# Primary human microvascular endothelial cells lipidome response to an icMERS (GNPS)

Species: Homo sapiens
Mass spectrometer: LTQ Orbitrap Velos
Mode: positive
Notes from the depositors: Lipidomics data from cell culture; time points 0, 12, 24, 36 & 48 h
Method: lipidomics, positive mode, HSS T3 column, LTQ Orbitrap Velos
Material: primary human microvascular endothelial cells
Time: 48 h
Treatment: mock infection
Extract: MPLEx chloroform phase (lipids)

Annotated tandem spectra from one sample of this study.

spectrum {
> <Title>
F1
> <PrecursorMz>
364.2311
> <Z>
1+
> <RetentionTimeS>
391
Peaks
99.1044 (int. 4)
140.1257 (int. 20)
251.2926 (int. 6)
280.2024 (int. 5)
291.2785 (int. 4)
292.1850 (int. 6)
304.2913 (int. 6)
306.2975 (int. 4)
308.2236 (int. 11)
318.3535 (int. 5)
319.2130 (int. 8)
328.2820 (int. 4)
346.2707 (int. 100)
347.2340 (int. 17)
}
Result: No confident match or formula.

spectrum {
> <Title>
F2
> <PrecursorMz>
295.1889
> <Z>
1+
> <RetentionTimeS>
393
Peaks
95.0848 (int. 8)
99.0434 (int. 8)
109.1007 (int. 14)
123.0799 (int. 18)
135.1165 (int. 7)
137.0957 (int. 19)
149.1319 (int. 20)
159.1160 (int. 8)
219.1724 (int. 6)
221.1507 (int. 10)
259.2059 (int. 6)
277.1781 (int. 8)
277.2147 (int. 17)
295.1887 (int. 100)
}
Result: Composition C17H27O4+; not identified further.
Assigned peaks: 95.0848 C7H11+; 99.0434 C5H7O2+ loss of C12H20O2; 109.1007 C8H13+ loss of C9H14O4; 123.0799 C8H11O+ loss of C9H16O3; 135.1165 C10H15+ loss of C7H12O4; 137.0957 C9H13O+ loss of C8H14O3; 149.1319 C11H17+ loss of C6H10O4; 159.1160 C12H15+ loss of C5H12O4; 277.1781 C17H25O3+ loss of H2O; 295.1887 C17H27O4+ precursor

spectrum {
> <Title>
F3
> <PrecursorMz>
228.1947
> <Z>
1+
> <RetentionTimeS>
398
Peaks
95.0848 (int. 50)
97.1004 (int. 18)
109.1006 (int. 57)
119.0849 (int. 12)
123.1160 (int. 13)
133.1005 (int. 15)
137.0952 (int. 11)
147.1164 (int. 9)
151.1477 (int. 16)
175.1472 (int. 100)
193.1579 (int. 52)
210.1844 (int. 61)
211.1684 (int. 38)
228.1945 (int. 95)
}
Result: Composition C13H26NO2+; not identified further.
Assigned peaks: 95.0848 C7H11+ loss of C6H15NO2; 97.1004 C7H13+ loss of C6H13NO2; 109.1006 C8H13+ loss of C5H13NO2; 119.0849 C9H11+ loss of C4H15NO2; 123.1160 C9H15+ loss of C4H11NO2; 133.1005 C10H13+ loss of C3H13NO2; 147.1164 C11H15+ loss of C2H11NO2; 151.1477 C11H19+ loss of C2H7NO2; 175.1472 C13H19+ loss of 2 H2O + NH3; 193.1579 C13H21O+ loss of H2O + NH3; 210.1844 C13H24NO+ loss of H2O; 211.1684 C13H23O2+ loss of NH3; 228.1945 C13H26NO2+ precursor

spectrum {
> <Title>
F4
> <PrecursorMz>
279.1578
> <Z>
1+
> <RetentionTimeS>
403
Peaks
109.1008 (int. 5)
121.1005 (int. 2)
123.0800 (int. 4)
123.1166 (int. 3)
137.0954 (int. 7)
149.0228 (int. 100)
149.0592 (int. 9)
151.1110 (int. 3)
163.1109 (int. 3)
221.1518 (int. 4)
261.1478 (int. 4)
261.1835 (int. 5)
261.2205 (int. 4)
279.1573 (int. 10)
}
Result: Likely formula C16H22O4 ([M+H]+, ion C16H23O4+).
Possible structures for C16H22O4 [M+H]+ (probability): Dibutyl phthalate, CCCCOC(=O)c1ccccc1C(=O)OCCCC 30%; Diisobutyl phthalate, CC(C)COC(=O)c1ccccc1C(=O)OCC(C)C 7%; MEHP, CCCCC(CC)COC(=O)c1ccccc1C(=O)O 6%; Octyl hydrogen phthalate, CCCCCCCCOC(=O)c1ccccc1C(=O)O 5%; other 52%
Assigned peaks: 109.1008 C8H13+ loss of C8H10O4; 123.0800 C8H11O+ loss of C8H12O3; 137.0954 C9H13O+ loss of C7H10O3; 149.0228 C8H5O3+ loss of C8H18O; 149.0592 C9H9O2+ loss of C7H14O2; 279.1573 C16H23O4+ precursor

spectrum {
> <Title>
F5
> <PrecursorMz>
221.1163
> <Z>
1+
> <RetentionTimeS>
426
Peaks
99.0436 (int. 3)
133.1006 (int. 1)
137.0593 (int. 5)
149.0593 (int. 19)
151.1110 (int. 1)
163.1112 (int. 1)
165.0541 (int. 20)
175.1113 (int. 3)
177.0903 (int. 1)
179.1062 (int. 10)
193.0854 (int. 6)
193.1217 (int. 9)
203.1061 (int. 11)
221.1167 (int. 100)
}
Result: Composition C13H17O3+; not identified further.
Assigned peaks: 99.0436 C5H7O2+ loss of C8H10O; 133.1006 C10H13+ loss of C3H4O3; 137.0593 C8H9O2+ loss of C5H8O; 149.0593 C9H9O2+ loss of C4H8O; 151.1110 C10H15O+ loss of C3H2O2; 163.1112 C11H15O+ loss of C2H2O2; 165.0541 C9H9O3+ loss of C4H8; 175.1113 C12H15O+ loss of CH2O2; 177.0903 C11H13O2+ loss of C2H4O; 179.1062 C11H15O2+ loss of C2H2O; 193.0854 C11H13O3+ loss of C2H4; 193.1217 C12H17O2+ loss of CO; 203.1061 C13H15O2+ loss of H2O; 221.1167 C13H17O3+ precursor

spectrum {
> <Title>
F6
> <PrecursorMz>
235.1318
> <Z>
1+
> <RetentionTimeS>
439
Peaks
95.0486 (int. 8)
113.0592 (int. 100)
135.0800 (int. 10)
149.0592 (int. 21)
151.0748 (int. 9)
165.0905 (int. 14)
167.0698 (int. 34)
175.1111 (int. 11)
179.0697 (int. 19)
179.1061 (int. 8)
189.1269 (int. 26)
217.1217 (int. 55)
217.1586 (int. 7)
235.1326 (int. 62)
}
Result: Composition C14H19O3+; not identified further.
Assigned peaks: 95.0486 C6H7O+ loss of C8H12O2; 113.0592 C6H9O2+ loss of C8H10O; 135.0800 C9H11O+ loss of C5H8O2; 149.0592 C9H9O2+ loss of C5H10O; 151.0748 C9H11O2+ loss of C5H8O; 165.0905 C10H13O2+ loss of C4H6O; 167.0698 C9H11O3+ loss of C5H8; 175.1111 C12H15O+ loss of C2H4O2; 179.0697 C10H11O3+ loss of C4H8; 179.1061 C11H15O2+ loss of C3H4O; 189.1269 C13H17O+ loss of CH2O2; 217.1217 C14H17O2+ loss of H2O; 235.1326 C14H19O3+ precursor

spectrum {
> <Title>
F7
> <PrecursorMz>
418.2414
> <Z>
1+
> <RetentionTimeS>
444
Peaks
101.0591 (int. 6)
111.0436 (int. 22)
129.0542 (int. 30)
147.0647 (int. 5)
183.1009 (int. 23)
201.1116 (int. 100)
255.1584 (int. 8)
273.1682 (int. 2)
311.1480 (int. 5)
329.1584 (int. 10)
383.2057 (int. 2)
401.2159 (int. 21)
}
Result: C20H32O8, [M+NH4]+: (AA-BD)2 cylic or an isomer (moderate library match). C1CCC(=O)OCCCCOC(=O)CCCCC(=O)OCCCCOC(=O)C1.
Assigned peaks: 101.0591 C5H9O2+; 111.0436 C6H7O2+; 129.0542 C6H9O3+; 147.0647 C6H11O4+; 183.1009 C10H15O3+; 201.1116 C10H17O4+; 255.1584 C14H23O4+ loss of C6H13NO4; 401.2159 C20H33O8+ loss of NH3

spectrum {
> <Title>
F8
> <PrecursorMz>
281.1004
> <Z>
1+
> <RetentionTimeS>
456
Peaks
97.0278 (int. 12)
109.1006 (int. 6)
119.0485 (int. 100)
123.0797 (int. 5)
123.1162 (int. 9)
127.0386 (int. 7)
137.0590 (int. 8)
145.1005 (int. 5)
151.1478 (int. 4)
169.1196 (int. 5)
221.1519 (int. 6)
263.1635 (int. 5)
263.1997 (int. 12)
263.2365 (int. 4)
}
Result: C14H17O6+ fits the precursor and fragments; [M+H]+ of C14H16O6. Structure not assigned.
Assigned peaks: 97.0278 C5H5O2+ loss of C9H12O4; 109.1006 C8H13+ loss of C6H4O6; 119.0485 C8H7O+ loss of C6H10O5; 123.0797 C8H11O+ loss of C6H6O5; 127.0386 C6H7O3+ loss of C8H10O3; 137.0590 C8H9O2+ loss of C6H8O4; 145.1005 C11H13+ loss of C3H4O6

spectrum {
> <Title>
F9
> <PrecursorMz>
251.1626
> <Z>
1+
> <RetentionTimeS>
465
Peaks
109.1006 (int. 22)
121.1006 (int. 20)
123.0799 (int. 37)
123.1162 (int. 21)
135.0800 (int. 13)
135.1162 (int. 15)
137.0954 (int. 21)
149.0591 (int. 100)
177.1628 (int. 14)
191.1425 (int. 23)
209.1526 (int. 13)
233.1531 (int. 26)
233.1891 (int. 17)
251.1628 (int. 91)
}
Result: Composition C15H23O3+; not identified further.
Assigned peaks: 109.1006 C8H13+ loss of C7H10O3; 121.1006 C9H13+ loss of C6H10O3; 123.0799 C8H11O+ loss of C7H12O2; 123.1162 C9H15+ loss of C6H8O3; 135.0800 C9H11O+ loss of C6H12O2; 135.1162 C10H15+ loss of C5H8O3; 137.0954 C9H13O+ loss of C6H10O2; 149.0591 C9H9O2+ loss of C6H14O; 177.1628 C13H21+ loss of C2H2O3; 191.1425 C13H19O+ loss of C2H4O2; 209.1526 C13H21O2+ loss of C2H2O; 233.1531 C15H21O2+ loss of H2O; 251.1628 C15H23O3+ precursor

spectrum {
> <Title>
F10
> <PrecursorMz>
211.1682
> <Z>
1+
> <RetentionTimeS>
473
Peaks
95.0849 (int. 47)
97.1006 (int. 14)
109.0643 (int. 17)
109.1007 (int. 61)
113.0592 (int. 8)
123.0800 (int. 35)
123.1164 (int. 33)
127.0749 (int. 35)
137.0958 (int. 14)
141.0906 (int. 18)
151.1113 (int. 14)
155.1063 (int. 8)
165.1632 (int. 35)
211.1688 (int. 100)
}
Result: Likely formula C13H22O2 ([M+H]+, ion C13H23O2+).
Possible structures for C13H22O2 [M+H]+ (probability): 2-heptyl-3,4-dimethyl-2H-furan-5-one, CCCCCCCC1OC(=O)C(C)=C1C 17%; 5-methyl-3-(5-methylheptyl)furan-2(5H)-one, CCC(C)CCCCC1=CC(C)OC1=O 4%; 3-nonylideneoxolan-2-one, CCCCCCCCC=C1CCOC1=O 3%; other 76%
Assigned peaks: 95.0849 C7H11+ loss of C6H12O2; 97.1006 C7H13+ loss of C6H10O2; 109.0643 C7H9O+ loss of C6H14O; 109.1007 C8H13+ loss of C5H10O2; 113.0592 C6H9O2+ loss of C7H14; 123.0800 C8H11O+ loss of C5H12O; 123.1164 C9H15+ loss of C4H8O2; 127.0749 C7H11O2+ loss of C6H12; 137.0958 C9H13O+ loss of C4H10O; 141.0906 C8H13O2+ loss of C5H10; 151.1113 C10H15O+ loss of C3H8O; 155.1063 C9H15O2+ loss of C4H8; 165.1632 C12H21+ loss of CH2O2; 211.1688 C13H23O2+ precursor

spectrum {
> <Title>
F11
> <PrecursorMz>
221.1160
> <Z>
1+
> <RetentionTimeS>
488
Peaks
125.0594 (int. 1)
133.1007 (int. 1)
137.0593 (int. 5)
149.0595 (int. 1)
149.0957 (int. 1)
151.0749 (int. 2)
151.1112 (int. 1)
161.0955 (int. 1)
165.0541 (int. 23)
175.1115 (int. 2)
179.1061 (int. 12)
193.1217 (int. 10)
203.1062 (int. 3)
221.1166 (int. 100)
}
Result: Composition C13H17O3+; not identified further.
Assigned peaks: 137.0593 C8H9O2+ loss of C5H8O; 149.0957 C10H13O+ loss of C3H4O2; 151.0749 C9H11O2+ loss of C4H6O; 151.1112 C10H15O+ loss of C3H2O2; 165.0541 C9H9O3+ loss of C4H8; 175.1115 C12H15O+ loss of CH2O2; 179.1061 C11H15O2+ loss of C2H2O; 193.1217 C12H17O2+ loss of CO; 203.1062 C13H15O2+ loss of H2O; 221.1166 C13H17O3+ precursor

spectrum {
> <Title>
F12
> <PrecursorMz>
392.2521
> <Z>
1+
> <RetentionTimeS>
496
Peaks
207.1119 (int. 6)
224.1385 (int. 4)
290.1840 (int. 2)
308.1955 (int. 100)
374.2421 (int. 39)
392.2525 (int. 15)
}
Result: Likely formula C21H33N3O4 ([M+H]+, ion C21H34N3O4+).
Possible structures for C21H33N3O4 [M+H]+ (probability): CC(C)(C)C(=O)Nc1cc(NC(=O)C(C)(C)C)c(O)c(NC(=O)C(C)(C)C)c1 (in silico) 4%; CC(C)CC(=O)Nc1cc(NC(=O)CC(C)C)c(O)c(NC(=O)CC(C)C)c1 (in silico) 4%; CCCCC(=O)Nc1cc(NC(=O)CCCC)c(O)c(NC(=O)CCCC)c1 (in silico) 3%; other 89%
Assigned peaks: 207.1119 C11H15N2O2+ loss of C10H19NO2; 308.1955 C16H26N3O3+ loss of C5H8O; 374.2421 C21H32N3O3+ loss of H2O; 392.2525 C21H34N3O4+ precursor

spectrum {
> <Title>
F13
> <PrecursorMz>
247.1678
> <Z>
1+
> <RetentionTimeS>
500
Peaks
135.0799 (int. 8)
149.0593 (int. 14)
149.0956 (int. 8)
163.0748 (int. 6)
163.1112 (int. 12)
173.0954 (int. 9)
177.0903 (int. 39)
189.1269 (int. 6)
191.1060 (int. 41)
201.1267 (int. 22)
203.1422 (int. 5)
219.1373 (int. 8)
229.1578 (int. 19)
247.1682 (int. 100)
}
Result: Composition C16H23O2+; not identified further.
Possible structures for C16H22O2 [M+H]+ (probability): 3-(4-ethoxyphenyl)-2,2-diethylcyclobutan-1-one, CCOc1ccc(C2CC(=O)C2(CC)CC)cc1 10%; other 90%
Assigned peaks: 135.0799 C9H11O+ loss of C7H12O; 149.0593 C9H9O2+ loss of C7H14; 149.0956 C10H13O+ loss of C6H10O; 163.0748 C10H11O2+ loss of C6H12; 163.1112 C11H15O+ loss of C5H8O; 173.0954 C12H13O+ loss of C4H10O; 177.0903 C11H13O2+ loss of C5H10; 189.1269 C13H17O+ loss of C3H6O; 191.1060 C12H15O2+ loss of C4H8; 201.1267 C14H17O+ loss of C2H6O; 203.1422 C14H19O+ loss of C2H4O; 219.1373 C14H19O2+ loss of C2H4; 229.1578 C16H21O+ loss of H2O; 247.1682 C16H23O2+ precursor

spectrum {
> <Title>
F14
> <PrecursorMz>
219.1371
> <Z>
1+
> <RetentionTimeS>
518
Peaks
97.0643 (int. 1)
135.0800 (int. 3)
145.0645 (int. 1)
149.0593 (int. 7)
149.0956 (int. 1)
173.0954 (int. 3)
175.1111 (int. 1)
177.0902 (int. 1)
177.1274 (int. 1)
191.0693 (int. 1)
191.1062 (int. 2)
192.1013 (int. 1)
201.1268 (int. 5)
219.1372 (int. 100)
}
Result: Composition C14H19O2+; not identified further. Possibly formed in the source.
Assigned peaks: 97.0643 C6H9O+ loss of C8H10O; 135.0800 C9H11O+ loss of C5H8O; 145.0645 C10H9O+ loss of C4H10O; 149.0593 C9H9O2+ loss of C5H10; 149.0956 C10H13O+ loss of C4H6O; 173.0954 C12H13O+ loss of C2H6O; 175.1111 C12H15O+ loss of C2H4O; 177.0902 C11H13O2+ loss of C3H6; 177.1274 C12H17O+ loss of C2H2O; 191.1062 C12H15O2+ loss of C2H4; 201.1268 C14H17O+ loss of H2O; 219.1372 C14H19O2+ precursor

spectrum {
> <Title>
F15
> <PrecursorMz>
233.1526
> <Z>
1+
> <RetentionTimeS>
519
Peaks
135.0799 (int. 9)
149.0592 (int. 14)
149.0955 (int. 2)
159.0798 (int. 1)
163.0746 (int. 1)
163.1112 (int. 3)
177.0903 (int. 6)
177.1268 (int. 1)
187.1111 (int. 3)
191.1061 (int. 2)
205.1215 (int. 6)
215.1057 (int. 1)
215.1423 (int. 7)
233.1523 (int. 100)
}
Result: Composition C15H21O2+; not identified further.
Assigned peaks: 135.0799 C9H11O+ loss of C6H10O; 149.0592 C9H9O2+ loss of C6H12; 149.0955 C10H13O+ loss of C5H8O; 159.0798 C11H11O+ loss of C4H10O; 163.0746 C10H11O2+ loss of C5H10; 163.1112 C11H15O+ loss of C4H6O; 177.0903 C11H13O2+ loss of C4H8; 177.1268 C12H17O+ loss of C3H4O; 187.1111 C13H15O+ loss of C2H6O; 191.1061 C12H15O2+ loss of C3H6; 205.1215 C13H17O2+ loss of C2H4; 215.1423 C15H19O+ loss of H2O; 233.1523 C15H21O2+ precursor

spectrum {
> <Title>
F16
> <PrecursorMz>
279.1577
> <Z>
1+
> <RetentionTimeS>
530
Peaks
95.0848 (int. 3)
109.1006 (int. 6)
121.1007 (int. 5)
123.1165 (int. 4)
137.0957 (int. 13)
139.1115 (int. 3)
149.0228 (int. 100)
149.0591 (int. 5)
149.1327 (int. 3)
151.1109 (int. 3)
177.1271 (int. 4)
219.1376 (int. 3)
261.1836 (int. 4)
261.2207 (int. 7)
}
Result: Likely formula C16H22O4 ([M+H]+, ion C16H23O4+). Likely class: Benzene and substituted derivatives.
Possible structures for C16H22O4 [M+H]+ (probability): Dibutyl phthalate, CCCCOC(=O)c1ccccc1C(=O)OCCCC 30%; Diisobutyl phthalate, CC(C)COC(=O)c1ccccc1C(=O)OCC(C)C 7%; MEHP, CCCCC(CC)COC(=O)c1ccccc1C(=O)O 6%; Octyl hydrogen phthalate, CCCCCCCCOC(=O)c1ccccc1C(=O)O 5%; other 52%
Assigned peaks: 109.1006 C8H13+ loss of C8H10O4; 121.1007 C9H13+ loss of C7H10O4; 123.1165 C9H15+ loss of C7H8O4; 137.0957 C9H13O+ loss of C7H10O3; 149.0228 C8H5O3+ loss of C8H18O; 149.0591 C9H9O2+ loss of C7H14O2

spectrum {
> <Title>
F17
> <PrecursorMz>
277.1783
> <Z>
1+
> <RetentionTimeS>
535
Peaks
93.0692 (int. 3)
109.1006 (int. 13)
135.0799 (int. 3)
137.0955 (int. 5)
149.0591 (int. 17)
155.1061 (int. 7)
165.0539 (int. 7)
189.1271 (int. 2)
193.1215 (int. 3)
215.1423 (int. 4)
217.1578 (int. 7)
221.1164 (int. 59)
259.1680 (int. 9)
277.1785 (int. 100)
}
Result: Composition C17H25O3+; not identified further.
Assigned peaks: 93.0692 C7H9+ loss of C10H16O3; 109.1006 C8H13+ loss of C9H12O3; 135.0799 C9H11O+ loss of C8H14O2; 137.0955 C9H13O+ loss of C8H12O2; 149.0591 C9H9O2+ loss of C8H16O; 155.1061 C9H15O2+ loss of C8H10O; 165.0539 C9H9O3+ loss of C8H16; 193.1215 C12H17O2+ loss of C5H8O; 215.1423 C15H19O+ loss of C2H6O2; 217.1578 C15H21O+ loss of C2H4O2; 221.1164 C13H17O3+ loss of C4H8; 259.1680 C17H23O2+ loss of H2O; 277.1785 C17H25O3+ precursor

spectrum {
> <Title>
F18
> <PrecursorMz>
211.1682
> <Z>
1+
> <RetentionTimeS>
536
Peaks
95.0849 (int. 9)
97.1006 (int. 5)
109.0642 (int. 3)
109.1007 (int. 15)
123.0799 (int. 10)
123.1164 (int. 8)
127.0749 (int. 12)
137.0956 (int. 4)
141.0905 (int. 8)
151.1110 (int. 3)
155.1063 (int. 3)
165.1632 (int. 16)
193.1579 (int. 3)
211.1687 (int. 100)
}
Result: Likely formula C13H22O2 ([M+H]+, ion C13H23O2+).
Possible structures for C13H22O2 [M+H]+ (probability): 2-heptyl-3,4-dimethyl-2H-furan-5-one, CCCCCCCC1OC(=O)C(C)=C1C 17%; 5-methyl-3-(5-methylheptyl)furan-2(5H)-one, CCC(C)CCCCC1=CC(C)OC1=O 4%; 3-nonylideneoxolan-2-one, CCCCCCCCC=C1CCOC1=O 3%; other 76%
Assigned peaks: 95.0849 C7H11+ loss of C6H12O2; 97.1006 C7H13+ loss of C6H10O2; 109.0642 C7H9O+ loss of C6H14O; 109.1007 C8H13+ loss of C5H10O2; 123.0799 C8H11O+ loss of C5H12O; 123.1164 C9H15+ loss of C4H8O2; 127.0749 C7H11O2+ loss of C6H12; 137.0956 C9H13O+ loss of C4H10O; 141.0905 C8H13O2+ loss of C5H10; 151.1110 C10H15O+ loss of C3H8O; 155.1063 C9H15O2+ loss of C4H8; 165.1632 C12H21+ loss of CH2O2; 193.1579 C13H21O+ loss of H2O; 211.1687 C13H23O2+ precursor

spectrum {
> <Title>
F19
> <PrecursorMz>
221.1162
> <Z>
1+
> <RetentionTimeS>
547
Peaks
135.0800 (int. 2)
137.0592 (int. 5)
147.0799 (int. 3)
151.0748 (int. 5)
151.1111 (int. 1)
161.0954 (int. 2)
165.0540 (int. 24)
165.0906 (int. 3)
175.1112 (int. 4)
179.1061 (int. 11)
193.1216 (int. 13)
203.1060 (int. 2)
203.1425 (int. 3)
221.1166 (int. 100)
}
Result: Composition C13H17O3+; not identified further.
Assigned peaks: 135.0800 C9H11O+ loss of C4H6O2; 137.0592 C8H9O2+ loss of C5H8O; 147.0799 C10H11O+ loss of C3H6O2; 151.0748 C9H11O2+ loss of C4H6O; 151.1111 C10H15O+ loss of C3H2O2; 161.0954 C11H13O+ loss of C2H4O2; 165.0540 C9H9O3+ loss of C4H8; 165.0906 C10H13O2+ loss of C3H4O; 175.1112 C12H15O+ loss of CH2O2; 179.1061 C11H15O2+ loss of C2H2O; 193.1216 C12H17O2+ loss of CO; 203.1060 C13H15O2+ loss of H2O; 221.1166 C13H17O3+ precursor

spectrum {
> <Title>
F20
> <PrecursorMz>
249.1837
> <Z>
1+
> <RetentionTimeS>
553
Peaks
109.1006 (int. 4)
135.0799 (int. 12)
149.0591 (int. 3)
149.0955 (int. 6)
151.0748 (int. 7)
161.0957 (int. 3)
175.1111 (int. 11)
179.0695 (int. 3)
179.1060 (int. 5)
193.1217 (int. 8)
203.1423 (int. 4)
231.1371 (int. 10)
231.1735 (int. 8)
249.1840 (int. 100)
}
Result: Likely formula C16H24O2 ([M+H]+, ion C16H25O2+).
Assigned peaks: 109.1006 C8H13+ loss of C8H12O2; 135.0799 C9H11O+ loss of C7H14O; 149.0591 C9H9O2+ loss of C7H16; 149.0955 C10H13O+ loss of C6H12O; 151.0748 C9H11O2+ loss of C7H14; 161.0957 C11H13O+ loss of C5H12O; 175.1111 C12H15O+ loss of C4H10O; 179.1060 C11H15O2+ loss of C5H10; 193.1217 C12H17O2+ loss of C4H8; 203.1423 C14H19O+ loss of C2H6O; 231.1735 C16H23O+ loss of H2O; 249.1840 C16H25O2+ precursor

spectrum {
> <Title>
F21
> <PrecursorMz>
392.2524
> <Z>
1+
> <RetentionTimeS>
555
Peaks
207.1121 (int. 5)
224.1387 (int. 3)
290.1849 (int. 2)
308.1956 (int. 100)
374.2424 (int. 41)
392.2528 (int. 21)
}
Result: Likely formula C21H33N3O4 ([M+H]+, ion C21H34N3O4+).
Possible structures for C21H33N3O4 [M+H]+ (probability): CC(C)(C)C(=O)Nc1cc(NC(=O)C(C)(C)C)c(O)c(NC(=O)C(C)(C)C)c1 (in silico) 4%; CC(C)CC(=O)Nc1cc(NC(=O)CC(C)C)c(O)c(NC(=O)CC(C)C)c1 (in silico) 4%; CCCCC(=O)Nc1cc(NC(=O)CCCC)c(O)c(NC(=O)CCCC)c1 (in silico) 3%; other 89%
Assigned peaks: 207.1121 C11H15N2O2+ loss of C10H19NO2; 308.1956 C16H26N3O3+ loss of C5H8O; 374.2424 C21H32N3O3+ loss of H2O; 392.2528 C21H34N3O4+ precursor

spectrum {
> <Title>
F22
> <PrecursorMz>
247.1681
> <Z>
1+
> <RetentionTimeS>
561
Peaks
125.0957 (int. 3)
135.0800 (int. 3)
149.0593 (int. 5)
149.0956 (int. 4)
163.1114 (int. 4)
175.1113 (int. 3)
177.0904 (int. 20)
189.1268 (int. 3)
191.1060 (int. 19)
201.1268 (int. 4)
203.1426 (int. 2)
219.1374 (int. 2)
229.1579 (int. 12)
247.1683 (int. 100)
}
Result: Composition C16H23O2+; not identified further.
Assigned peaks: 125.0957 C8H13O+ loss of C8H10O; 135.0800 C9H11O+ loss of C7H12O; 149.0593 C9H9O2+ loss of C7H14; 149.0956 C10H13O+ loss of C6H10O; 163.1114 C11H15O+ loss of C5H8O; 175.1113 C12H15O+ loss of C4H8O; 177.0904 C11H13O2+ loss of C5H10; 189.1268 C13H17O+ loss of C3H6O; 191.1060 C12H15O2+ loss of C4H8; 201.1268 C14H17O+ loss of C2H6O; 203.1426 C14H19O+ loss of C2H4O; 219.1374 C14H19O2+ loss of C2H4; 229.1579 C16H21O+ loss of H2O; 247.1683 C16H23O2+ precursor

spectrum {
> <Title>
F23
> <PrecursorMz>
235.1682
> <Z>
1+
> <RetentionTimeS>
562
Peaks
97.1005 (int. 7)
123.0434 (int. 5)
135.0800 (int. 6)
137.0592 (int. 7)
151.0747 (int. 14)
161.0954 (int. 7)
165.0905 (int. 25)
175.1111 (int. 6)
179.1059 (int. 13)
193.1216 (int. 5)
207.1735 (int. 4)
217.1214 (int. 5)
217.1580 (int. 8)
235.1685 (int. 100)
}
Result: Composition C15H23O2+; not identified further.
Assigned peaks: 97.1005 C7H13+ loss of C8H10O2; 123.0434 C7H7O2+ loss of C8H16; 135.0800 C9H11O+ loss of C6H12O; 137.0592 C8H9O2+ loss of C7H14; 151.0747 C9H11O2+ loss of C6H12; 161.0954 C11H13O+ loss of C4H10O; 165.0905 C10H13O2+ loss of C5H10; 175.1111 C12H15O+ loss of C3H8O; 179.1059 C11H15O2+ loss of C4H8; 193.1216 C12H17O2+ loss of C3H6; 207.1735 C14H23O+ loss of CO; 217.1580 C15H21O+ loss of H2O; 235.1685 C15H23O2+ precursor

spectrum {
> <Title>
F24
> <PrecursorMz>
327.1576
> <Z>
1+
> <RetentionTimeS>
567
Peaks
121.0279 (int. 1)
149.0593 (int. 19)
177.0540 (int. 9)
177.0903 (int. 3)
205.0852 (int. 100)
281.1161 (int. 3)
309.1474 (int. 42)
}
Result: Likely formula C20H22O4 ([M+H]+, ion C20H23O4+).
Possible structures for C20H22O4 [M+H]+ (probability): CCOc1ccc(C(=O)CCC(=O)c2ccc(OCC)cc2)cc1 (in silico) 21%; other 79%
Assigned peaks: 149.0593 C9H9O2+ loss of C11H14O2; 177.0540 C10H9O3+ loss of C10H14O; 205.0852 C12H13O3+ loss of C8H10O; 309.1474 C20H21O3+ loss of H2O

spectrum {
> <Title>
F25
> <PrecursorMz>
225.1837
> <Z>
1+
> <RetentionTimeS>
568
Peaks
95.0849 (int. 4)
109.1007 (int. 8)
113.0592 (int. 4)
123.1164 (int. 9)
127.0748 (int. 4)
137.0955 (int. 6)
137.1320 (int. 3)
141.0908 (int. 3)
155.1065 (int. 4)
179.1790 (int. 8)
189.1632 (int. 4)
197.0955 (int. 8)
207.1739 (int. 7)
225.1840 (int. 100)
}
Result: Composition C14H25O2+; not identified further.
Assigned peaks: 95.0849 C7H11+ loss of C7H14O2; 109.1007 C8H13+ loss of C6H12O2; 113.0592 C6H9O2+ loss of C8H16; 123.1164 C9H15+ loss of C5H10O2; 127.0748 C7H11O2+ loss of C7H14; 137.0955 C9H13O+ loss of C5H12O; 137.1320 C10H17+ loss of C4H8O2; 141.0908 C8H13O2+ loss of C6H12; 155.1065 C9H15O2+ loss of C5H10; 179.1790 C13H23+ loss of CH2O2; 189.1632 C14H21+ loss of 2 H2O; 207.1739 C14H23O+ loss of H2O; 225.1840 C14H25O2+ precursor

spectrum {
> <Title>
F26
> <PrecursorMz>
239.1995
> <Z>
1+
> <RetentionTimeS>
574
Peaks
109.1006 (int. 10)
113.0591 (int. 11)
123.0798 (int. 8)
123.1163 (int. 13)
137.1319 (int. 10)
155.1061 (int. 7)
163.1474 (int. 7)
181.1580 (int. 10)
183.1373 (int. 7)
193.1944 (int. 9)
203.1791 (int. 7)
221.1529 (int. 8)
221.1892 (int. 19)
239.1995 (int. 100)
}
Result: Likely formula C15H26O2 ([M+H]+, ion C15H27O2+).
Assigned peaks: 109.1006 C8H13+ loss of C7H14O2; 113.0591 C6H9O2+ loss of C9H18; 123.0798 C8H11O+ loss of C7H16O; 123.1163 C9H15+ loss of C6H12O2; 137.1319 C10H17+ loss of C5H10O2; 155.1061 C9H15O2+ loss of C6H12; 163.1474 C12H19+ loss of C3H8O2; 181.1580 C12H21O+ loss of C3H6O; 183.1373 C11H19O2+ loss of C4H8; 193.1944 C14H25+ loss of CH2O2; 203.1791 C15H23+ loss of 2 H2O; 221.1892 C15H25O+ loss of H2O; 239.1995 C15H27O2+ precursor

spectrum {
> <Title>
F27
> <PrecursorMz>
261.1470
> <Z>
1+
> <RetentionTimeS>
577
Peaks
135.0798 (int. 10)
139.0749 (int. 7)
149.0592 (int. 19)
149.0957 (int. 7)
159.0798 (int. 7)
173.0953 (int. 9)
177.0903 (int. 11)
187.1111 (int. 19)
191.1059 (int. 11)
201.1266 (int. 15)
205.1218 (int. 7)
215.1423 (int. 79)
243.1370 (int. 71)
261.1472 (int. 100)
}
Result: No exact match. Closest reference: parthenolide, C=C1C(=O)OC2C1CCC(C)=CCCC1(C)OC21 ([M+H-H2O]+ 231.1380), shifted by +30.0106 (+CH2O). That gives C16H21O3+. Treat the relationship as a lead only.
Assigned peaks: 135.0798 C9H11O+ loss of C7H10O2; 149.0592 C9H9O2+ loss of C7H12O; 149.0957 C10H13O+ loss of C6H8O2; 159.0798 C11H11O+ loss of C5H10O2; 173.0953 C12H13O+ loss of C4H8O2; 177.0903 C11H13O2+ loss of C5H8O; 187.1111 C13H15O+ loss of C3H6O2; 191.1059 C12H15O2+ loss of C4H6O; 201.1266 C14H17O+ loss of C2H4O2; 205.1218 C13H17O2+ loss of C3H4O; 215.1423 C15H19O+ loss of CH2O2; 243.1370 C16H19O2+ loss of H2O; 261.1472 C16H21O3+ precursor

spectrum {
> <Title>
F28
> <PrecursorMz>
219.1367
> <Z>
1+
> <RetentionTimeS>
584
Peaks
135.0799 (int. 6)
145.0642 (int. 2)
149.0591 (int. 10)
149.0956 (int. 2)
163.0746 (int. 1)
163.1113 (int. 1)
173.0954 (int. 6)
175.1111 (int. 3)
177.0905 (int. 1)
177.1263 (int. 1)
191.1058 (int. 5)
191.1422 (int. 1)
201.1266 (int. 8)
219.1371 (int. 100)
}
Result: Composition C14H19O2+; not identified further.
Assigned peaks: 135.0799 C9H11O+ loss of C5H8O; 145.0642 C10H9O+ loss of C4H10O; 149.0591 C9H9O2+ loss of C5H10; 149.0956 C10H13O+ loss of C4H6O; 163.0746 C10H11O2+ loss of C4H8; 163.1113 C11H15O+ loss of C3H4O; 173.0954 C12H13O+ loss of C2H6O; 175.1111 C12H15O+ loss of C2H4O; 177.0905 C11H13O2+ loss of C3H6; 177.1263 C12H17O+ loss of C2H2O; 191.1058 C12H15O2+ loss of C2H4; 191.1422 C13H19O+ loss of CO; 201.1266 C14H17O+ loss of H2O; 219.1371 C14H19O2+ precursor

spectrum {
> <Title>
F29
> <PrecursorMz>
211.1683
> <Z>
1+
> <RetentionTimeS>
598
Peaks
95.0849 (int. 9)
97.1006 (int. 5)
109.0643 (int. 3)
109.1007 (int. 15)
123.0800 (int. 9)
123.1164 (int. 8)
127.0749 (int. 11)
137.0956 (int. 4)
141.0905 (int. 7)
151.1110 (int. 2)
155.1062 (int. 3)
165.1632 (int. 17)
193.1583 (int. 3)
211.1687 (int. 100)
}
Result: Likely formula C13H22O2 ([M+H]+, ion C13H23O2+).
Possible structures for C13H22O2 [M+H]+ (probability): 2-heptyl-3,4-dimethyl-2H-furan-5-one, CCCCCCCC1OC(=O)C(C)=C1C 17%; 5-methyl-3-(5-methylheptyl)furan-2(5H)-one, CCC(C)CCCCC1=CC(C)OC1=O 4%; 3-nonylideneoxolan-2-one, CCCCCCCCC=C1CCOC1=O 3%; other 76%
Assigned peaks: 95.0849 C7H11+ loss of C6H12O2; 97.1006 C7H13+ loss of C6H10O2; 109.0643 C7H9O+ loss of C6H14O; 109.1007 C8H13+ loss of C5H10O2; 123.0800 C8H11O+ loss of C5H12O; 123.1164 C9H15+ loss of C4H8O2; 127.0749 C7H11O2+ loss of C6H12; 137.0956 C9H13O+ loss of C4H10O; 141.0905 C8H13O2+ loss of C5H10; 151.1110 C10H15O+ loss of C3H8O; 155.1062 C9H15O2+ loss of C4H8; 165.1632 C12H21+ loss of CH2O2; 193.1583 C13H21O+ loss of H2O; 211.1687 C13H23O2+ precursor

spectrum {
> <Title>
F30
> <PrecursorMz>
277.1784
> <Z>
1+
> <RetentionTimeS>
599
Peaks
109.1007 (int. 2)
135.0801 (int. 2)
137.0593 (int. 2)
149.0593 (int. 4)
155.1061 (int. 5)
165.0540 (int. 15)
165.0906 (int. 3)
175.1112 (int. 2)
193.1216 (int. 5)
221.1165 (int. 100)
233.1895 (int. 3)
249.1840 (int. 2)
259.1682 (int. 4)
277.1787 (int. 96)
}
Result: Composition C17H25O3+; not identified further.
Assigned peaks: 155.1061 C9H15O2+ loss of C8H10O; 165.0540 C9H9O3+ loss of C8H16; 193.1216 C12H17O2+ loss of C5H8O; 221.1165 C13H17O3+ loss of C4H8; 259.1682 C17H23O2+ loss of H2O; 277.1787 C17H25O3+ precursor

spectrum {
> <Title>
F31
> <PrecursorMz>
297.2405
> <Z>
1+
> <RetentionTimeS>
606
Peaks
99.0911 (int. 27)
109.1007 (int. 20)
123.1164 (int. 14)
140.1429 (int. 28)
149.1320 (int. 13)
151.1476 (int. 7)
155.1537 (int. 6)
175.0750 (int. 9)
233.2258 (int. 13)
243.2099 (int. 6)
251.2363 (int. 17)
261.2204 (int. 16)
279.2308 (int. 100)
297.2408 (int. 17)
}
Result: Composition C18H33O3+; not identified further.
Assigned peaks: 109.1007 C8H13+ loss of C10H20O3; 123.1164 C9H15+ loss of C9H18O3; 149.1320 C11H17+ loss of C7H16O3; 151.1476 C11H19+ loss of C7H14O3; 233.2258 C17H29+ loss of CH2O2 + H2O; 243.2099 C18H27+ loss of 3 H2O; 251.2363 C17H31O+ loss of CH2O2; 261.2204 C18H29O+ loss of 2 H2O; 279.2308 C18H31O2+ loss of H2O; 297.2408 C18H33O3+ precursor

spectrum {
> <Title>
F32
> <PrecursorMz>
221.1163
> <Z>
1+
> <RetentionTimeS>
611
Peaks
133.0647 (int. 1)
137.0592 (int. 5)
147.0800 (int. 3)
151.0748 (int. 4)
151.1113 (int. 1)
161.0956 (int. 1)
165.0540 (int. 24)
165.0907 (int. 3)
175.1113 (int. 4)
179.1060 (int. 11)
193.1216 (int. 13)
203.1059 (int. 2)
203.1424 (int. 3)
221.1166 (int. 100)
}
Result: Composition C13H17O3+; not identified further.
Assigned peaks: 133.0647 C9H9O+ loss of C4H8O2; 137.0592 C8H9O2+ loss of C5H8O; 147.0800 C10H11O+ loss of C3H6O2; 151.0748 C9H11O2+ loss of C4H6O; 151.1113 C10H15O+ loss of C3H2O2; 161.0956 C11H13O+ loss of C2H4O2; 165.0540 C9H9O3+ loss of C4H8; 165.0907 C10H13O2+ loss of C3H4O; 175.1113 C12H15O+ loss of CH2O2; 179.1060 C11H15O2+ loss of C2H2O; 193.1216 C12H17O2+ loss of CO; 203.1059 C13H15O2+ loss of H2O; 221.1166 C13H17O3+ precursor

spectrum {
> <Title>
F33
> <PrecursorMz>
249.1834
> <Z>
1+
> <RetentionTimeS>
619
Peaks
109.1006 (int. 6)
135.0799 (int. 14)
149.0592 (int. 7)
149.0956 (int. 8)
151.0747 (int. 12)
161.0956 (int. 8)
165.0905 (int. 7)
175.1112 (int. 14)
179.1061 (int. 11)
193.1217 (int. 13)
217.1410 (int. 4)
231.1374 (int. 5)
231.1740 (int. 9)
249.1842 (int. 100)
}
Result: Likely formula C16H24O2 ([M+H]+, ion C16H25O2+).
Assigned peaks: 109.1006 C8H13+ loss of C8H12O2; 135.0799 C9H11O+ loss of C7H14O; 149.0592 C9H9O2+ loss of C7H16; 149.0956 C10H13O+ loss of C6H12O; 151.0747 C9H11O2+ loss of C7H14; 161.0956 C11H13O+ loss of C5H12O; 165.0905 C10H13O2+ loss of C6H12; 175.1112 C12H15O+ loss of C4H10O; 179.1061 C11H15O2+ loss of C5H10; 193.1217 C12H17O2+ loss of C4H8; 231.1740 C16H23O+ loss of H2O; 249.1842 C16H25O2+ precursor
